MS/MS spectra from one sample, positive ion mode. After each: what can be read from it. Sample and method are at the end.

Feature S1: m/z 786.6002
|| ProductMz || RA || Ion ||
|| 86.0967 || 8 || C5H12N+ ||
|| 125.0002 || 6 || C2H6O4P+ ||
|| 184.0748 || 100 ||  ||
|| 185.0772 || 11 ||  ||
|| 786.6021 || 36 || C44H85NO8P+ precursor ||
Assignment: [M+H]+ of PC 36:2, C44H84NO8P (rule-based lipid annotation). Elutes at 21.1 min.

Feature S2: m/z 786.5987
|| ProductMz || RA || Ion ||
|| 86.0968 || 7 || C5H12N+ ||
|| 125.0004 || 6 || C2H6O4P+ ||
|| 184.0748 || 100 ||  ||
|| 185.0773 || 11 ||  ||
|| 786.6024 || 37 || C44H85NO8P+ precursor ||
Assignment: Fragments are those of a phosphatidylcholine. Mass fits PC 36:2, C44H84NO8P, as [M+H]+. Elutes at 21.3 min.

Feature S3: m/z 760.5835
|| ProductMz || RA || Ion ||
|| 184.0739 || 100 || C5H15NO4P+ ||
|| 406.3337 || 7 || C25H44NO3+ ||
|| 760.5859 || 19 || C42H83NO8P+ precursor ||
Assignment: Ion C42H83NO8P+, likely [M+H]+ of C42H82NO8P; structure open. Likely class: Glycerophospholipids. Estimated probability 0.92. Elutes at 21.2 min.

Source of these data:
Sample origin: Epibacterium
Instrument: impact II
Medium: agar
Strain: Cnat-2-28
Extract: Wet
Project: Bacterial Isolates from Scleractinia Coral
